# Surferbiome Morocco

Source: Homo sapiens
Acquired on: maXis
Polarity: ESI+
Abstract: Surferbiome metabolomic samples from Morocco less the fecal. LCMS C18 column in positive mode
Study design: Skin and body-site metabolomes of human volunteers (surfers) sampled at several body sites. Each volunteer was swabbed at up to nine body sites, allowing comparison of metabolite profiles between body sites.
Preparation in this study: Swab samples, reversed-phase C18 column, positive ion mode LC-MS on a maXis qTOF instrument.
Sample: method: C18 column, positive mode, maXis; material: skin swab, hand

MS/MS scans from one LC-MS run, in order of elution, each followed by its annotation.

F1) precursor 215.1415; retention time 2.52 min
0-8% | 107.088; 109.103 [C8H13+ (loss of C2H6N2O3)]; 110.107; 111.120; 119.086 [C9H11+ (loss of CH8N2O3)]; 126.046; 142.088 [C7H12NO2+ (loss of C3H7NO)]; 143.117; 160.060; 179.106; 181.083; 198.130
8-33% | 137.098 [C9H13O+ (loss of CH6N2O2)]; 155.129; 173.138; 197.131 [C10H17N2O2+ (loss of H2O)]
33-100% | 154.125 [C9H16NO+ (loss of CH3NO2)]; 172.136 [C9H18NO2+ (loss of HNCO)]
Interpretation: Likely formula C10H18N2O3 ([M+H]+, ion C10H19N2O3+). Confidence 0.95.
Chance of each structure for C10H18N2O3 [M+H]+: Dethiobiotin, CC1NC(=O)NC1CCCCCC(=O)O: 0.38; 2-[1-[(carbamoylamino)methyl]cyclohexyl]acetic acid, NC(=O)NCC1(CC(=O)O)CCCCC1: 0.16; not listed: 0.46

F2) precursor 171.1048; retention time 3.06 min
0-8% | 81.074; 85.066; 91.056 [C7H7+ (loss of C2H8O3)]; 98.106; 108.089; 109.105; 111.082 [C7H11O+ (loss of C2H4O2)]; 143.108 [C8H15O2+ (loss of CO)]; 153.093 [C9H13O2+ (loss of H2O)]; 155.112
8-33% | 83.087 [C6H11+ (loss of C3H4O3)]; 93.071 [C7H9+ (loss of C2H6O3)]; 107.089; 126.101; 135.082 [C9H11O+ (loss of 2 H2O)]; 171.105
33-100% | 97.103 [C7H13+ (loss of C2H2O3)]; 125.099 [C8H13O+ (loss of CH2O2)]
Interpretation: Ion formula C9H15O3+; adduct and structure open. Confidence 1.00.
Chance of each structure for C9H14O3 [M+H]+: 3-butyl-3-methyloxolane-2,5-dione, CCCCC1(C)CC(=O)OC1=O: 0.06; 4-butyloxane-2,6-dione, CCCCC1CC(=O)OC(=O)C1: 0.04; not listed: 0.90

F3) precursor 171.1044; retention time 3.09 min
0-8% | 83.050 [C5H7O+ (loss of C4H8O2)]; 93.075; 96.090; 98.106; 99.041; 111.047 [C6H7O2+ (loss of C3H8O)]; 113.967; 124.946; 130.967; 143.108 [C8H15O2+ (loss of CO)]; 153.061
8-33% | 83.088 [C6H11+ (loss of C3H4O3)]; 107.086 [C8H11+ (loss of CH2O2 + H2O)]; 153.093 [C9H13O2+ (loss of H2O)]; 155.111; 171.102 [precursor]
33-100% | 97.103 [C7H13+ (loss of C2H2O3)]; 125.099 [C8H13O+ (loss of CH2O2)]
Interpretation: Best ion formula, uncertain: C9H15O3+. Confidence 0.67.

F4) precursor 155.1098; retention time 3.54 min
0-8% | 85.030 [C4H5O2+ (loss of C5H10)]; 91.057; 93.073; 97.065 [C6H9O+ (loss of C3H6O)]; 99.046 [C5H7O2+ (loss of C4H8)]; 99.084; 101.062 [C5H9O2+ (loss of C4H6)]; 109.068; 110.110; 113.062 [C6H9O2+ (loss of C3H6)]; 120.092; 127.117; 138.105
8-33% | 109.103 [C8H13+ (loss of CH2O2)]; 119.089; 137.098 [C9H13O+ (loss of H2O)]
33-100% | 95.087 [C7H11+ (loss of C2H4O2)]; 155.109 [precursor]
Interpretation: Likely formula C9H14O2 ([M+H]+, ion C9H15O2+). Confidence 0.90.
Chance of each structure for C9H14O2 [M+H]+: 5-pent-1-enyloxolan-2-one, CCCC=CC1CCC(=O)O1: 0.14; 5-(3-methylbut-1-enyl)oxolan-2-one, CC(C)C=CC1CCC(=O)O1: 0.04; not listed: 0.82

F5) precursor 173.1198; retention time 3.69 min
0-8% | 77.062; 85.031 [C4H5O2+ (loss of C5H12O)]; 91.055; 93.072 [C7H9+ (loss of C2H8O3)]; 94.075; 99.082 [C6H11O+ (loss of C3H6O2)]; 113.059 [C6H9O2+ (loss of C3H8O)]; 119.089; 127.114; 132.105; 154.812; 157.088; 173.120 [precursor]
8-33% | 95.087 [C7H11+ (loss of C2H6O3)]; 109.104; 137.099; 156.112
33-100% | 155.109 [C9H15O2+ (loss of H2O)]
Interpretation: Likely formula C9H16O3 ([M+H]+, ion C9H17O3+). Confidence 0.95.
Chance of each structure for C9H16O3 [M+H]+: 4-oxononanoic acid, CCCCCC(=O)CCC(=O)O: 0.20; 6-(2-hydroxybutyl)oxan-2-one, CCC(O)CC1CCCC(=O)O1: 0.06; not listed: 0.74

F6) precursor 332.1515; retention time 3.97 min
0-8% | 81.075; 137.097; 141.094; 144.141; 159.159; 167.071; 185.097; 202.137; 209.125; 257.152; 289.170; 315.122 [C18H19O5+ (loss of NH3)]; 330.302
8-33% | 105.036 [C7H5O+]; 150.065; 158.156; 330.266
33-100% | 149.063 [C9H9O2+ (loss of C9H13NO3)]
Interpretation: Ion formula C18H22NO5+; adduct and structure open. Confidence 0.95.

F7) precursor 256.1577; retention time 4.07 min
0-8% | 107.090; 123.045; 160.995; 175.107; 179.005; 187.168; 197.012; 198.014; 221.786; 237.107; 240.136; 240.175; 240.785
8-33% | 105.036; 117.094 [C6H13O2+ (loss of C7H9NO2)]; 164.082; 239.131 [C13H19O4+ (loss of NH3)]
33-100% | 163.078 [C10H11O2+ (loss of C3H11NO2)]
Interpretation: Likely formula C13H18O4 ([M+NH4]+, ion C13H22NO4+). Likely class: Benzene and substituted derivatives. Confidence 0.95.
Chance of each structure for C13H18O4 [M+NH4]+: 1-(2-hydroxypropoxy)propan-2-yl benzoate, CC(O)COCC(C)OC(=O)c1ccccc1: 0.28; 1-(1-hydroxypropan-2-yloxy)propan-2-yl benzoate, CC(CO)OCC(C)OC(=O)c1ccccc1: 0.09; 2-(2-hydroxypropoxy)propyl benzoate, CC(O)COC(C)COC(=O)c1ccccc1: 0.07; 2-(1-hydroxypropan-2-yloxy)propyl benzoate, CC(CO)OC(C)COC(=O)c1ccccc1: 0.03; not listed: 0.53

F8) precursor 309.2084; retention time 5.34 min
8-33% | 99.084; 131.087 [C10H11+ (loss of C8H18O4)]; 137.097 [C9H13O+ (loss of C9H16O3)]; 147.119 [C11H15+ (loss of C7H14O4)]; 151.077 [C9H11O2+ (loss of C9H18O2)]; 151.111; 152.118; 175.115; 177.092 [C11H13O2+ (loss of C7H16O2)]; 179.105; 207.141 [C13H19O2+ (loss of C5H10O2)]; 273.187 [C18H25O2+ (loss of 2 H2O)]; 274.189; 275.199; 309.211 [precursor]
33-100% | 193.123 [C12H17O2+ (loss of C6H12O2)]; 291.197 [C18H27O3+ (loss of H2O)]; 293.211
Interpretation: Ion formula C18H29O4+; adduct and structure open. Confidence 0.97.

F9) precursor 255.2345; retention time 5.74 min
8-33% | 95.088 [C7H11+ (loss of C9H20O2)]; 97.066 [C6H9O+ (loss of C10H22O)]; 97.104 [C7H13+ (loss of C9H18O2)]; 107.090; 109.104 [C8H13+ (loss of C8H18O2)]; 121.104 [C9H13+ (loss of C7H18O2)]; 123.119 [C9H15+ (loss of C7H16O2)]; 135.120; 137.137; 149.136; 153.129 [C10H17O+ (loss of C6H14O)]; 157.122; 181.161 [C12H21O+ (loss of C4H10O)]; 238.227
33-100% | 167.146 [C11H19O+ (loss of C5H12O)]; 219.214 [C16H27+ (loss of 2 H2O)]; 237.223 [C16H29O+ (loss of H2O)]; 255.235 [precursor]
Interpretation: Ion formula C16H31O2+; adduct and structure open. Confidence 0.98.

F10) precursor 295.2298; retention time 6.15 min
0-8% | 93.072 [C7H9+]; 95.052; 95.088 [C7H11+]; 107.088 [C8H11+ (loss of C10H20O3)]; 121.105; 125.098 [C8H13O+ (loss of C10H18O2)]; 133.104 [C10H13+ (loss of C8H18O3)]; 165.129 [C11H17O+ (loss of C7H14O2)]; 179.146 [C12H19O+ (loss of C6H12O2)]; 185.133; 231.213 [C17H27+ (loss of CH2O2 + H2O)]; 241.198 [C18H25+ (loss of 3 H2O)]; 249.226; 259.207 [C18H27O+ (loss of 2 H2O)]
8-33% | 151.114 [C10H15O+ (loss of C8H16O2)]; 278.221; 295.231 [precursor]
33-100% | 277.219 [C18H29O2+ (loss of H2O)]
Interpretation: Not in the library, but it fragments like FA 18:2;O offset by -2.0157 = -H2. 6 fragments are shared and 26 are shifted. That gives C18H30O3 ([M+H]+). The formula is firmer than the structure.

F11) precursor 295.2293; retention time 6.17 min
0-8% | 91.055; 95.051 [C6H7O+]; 95.087 [C7H11+]; 99.081 [C6H11O+ (loss of C12H20O2)]; 105.073; 119.088 [C9H11+ (loss of C9H20O3)]; 121.104; 133.104 [C10H13+ (loss of C8H18O3)]; 135.119 [C10H15+ (loss of C8H16O3)]; 147.122; 179.144 [C12H19O+ (loss of C6H12O2)]; 189.131; 259.206 [C18H27O+ (loss of 2 H2O)]
8-33% | 93.073; 151.113 [C10H15O+ (loss of C8H16O2)]; 278.222; 295.231 [precursor]
33-100% | 277.219 [C18H29O2+ (loss of H2O)]
Interpretation: Likely formula C18H30O3 ([M+H]+, ion C18H31O3+). Confidence 0.83.

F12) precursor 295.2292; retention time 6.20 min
0-8% | 124.085; 139.132; 147.118 [C11H15+ (loss of C7H16O3)]; 149.135 [C11H17+ (loss of C7H14O3)]
8-33% | 91.055 [C7H7+]; 93.072 [C7H9+]; 95.055; 107.092; 119.087 [C9H11+ (loss of C9H20O3)]; 122.105; 151.112 [C10H15O+ (loss of C8H16O2)]; 179.147; 221.158; 231.212 [C17H27+ (loss of CH2O2 + H2O)]; 259.208 [C18H27O+ (loss of 2 H2O)]; 279.233
33-100% | 277.219 [C18H29O2+ (loss of H2O)]; 278.220
Interpretation: Ion formula C18H31O3+; adduct and structure open. Confidence 1.00.

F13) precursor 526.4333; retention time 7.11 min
0-8% | 113.137; 209.133 [C16H17+]; 227.246; 239.239 [C16H31O+]; 271.268 [C17H35O2+]; 315.291; 328.207; 511.414
8-33% | 89.064; 99.120; 133.089; 177.114; 265.173; 524.433
33-100% | 327.204 [C14H31O8+ (loss of C13H29N)]; 509.406 [C27H57O8+ (loss of NH3)]; 510.411; 526.432 [precursor]
Interpretation: Ion formula C27H60NO8+; adduct and structure open. Likely class: Organooxygen compounds. Confidence 0.92.

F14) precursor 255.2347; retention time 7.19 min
8-33% | 95.087 [C7H11+ (loss of C9H20O2)]; 97.067 [C6H9O+ (loss of C10H22O)]; 102.093; 107.086 [C8H11+ (loss of C8H20O2)]; 109.105; 123.120 [C9H15+ (loss of C7H16O2)]; 125.101; 135.118 [C10H15+ (loss of C6H16O2)]; 149.136; 153.131; 157.125 [C9H17O2+ (loss of C7H14)]; 167.147; 220.214; 238.225
33-100% | 97.103 [C7H13+ (loss of C9H18O2)]; 219.214 [C16H27+ (loss of 2 H2O)]; 237.224 [C16H29O+ (loss of H2O)]; 255.235 [precursor]
Interpretation: Ion formula C16H31O2+; adduct and structure open. Confidence 1.00.

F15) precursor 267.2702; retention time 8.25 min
8-33% | 85.103 [C6H13+ (loss of C12H22O)]; 174.902; 196.125; 231.137; 250.162
33-100% | 83.087 [C6H11+ (loss of C12H24O)]; 85.070; 95.087 [C7H11+ (loss of C11H24O)]; 97.005; 97.102 [C7H13+ (loss of C11H22O)]; 109.103 [C8H13+ (loss of C10H22O)]; 111.118 [C8H15+ (loss of C10H20O)]; 123.118 [C9H15+ (loss of C9H20O)]; 137.135 [C10H17+ (loss of C8H18O)]; 139.118; 141.125; 193.196 [C14H25+ (loss of C4H10O)]; 233.239
Interpretation: Ion formula C18H35O+; adduct and structure open. Confidence 0.99.

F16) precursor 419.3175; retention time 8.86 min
8-33% | 85.103 [C6H13+]; 111.122; 129.059; 150.030; 151.101; 155.089; 167.036 [C8H7O4+]; 191.036; 195.127; 202.133; 207.066 [C11H11O4+]; 293.176 [C17H25O4+ (loss of C9H18)]; 376.097; 394.363; 417.326
33-100% | 127.151; 149.026 [C8H5O3+]; 275.167 [C17H23O3+ (loss of C9H20O)]
Interpretation: Ion formula C26H43O4+; adduct and structure open. Likely class: Benzene and substituted derivatives. Confidence 0.96.
Chance of each structure for C26H42O4 [M+H]+: Diisononyl phthalate, CC(C)CCCCCCOC(=O)c1ccccc1C(=O)OCCCCCCC(C)C: 0.09; bis(4,5-dimethylheptyl) benzene-1,2-dicarboxylate, CCC(C)C(C)CCCOC(=O)c1ccccc1C(=O)OCCCC(C)C(C)CC: 0.04; Bis(3,5,5-trimethylhexyl) phthalate, CC(CCOC(=O)c1ccccc1C(=O)OCCC(C)CC(C)(C)C)CC(C)(C)C: 0.03; not listed: 0.84
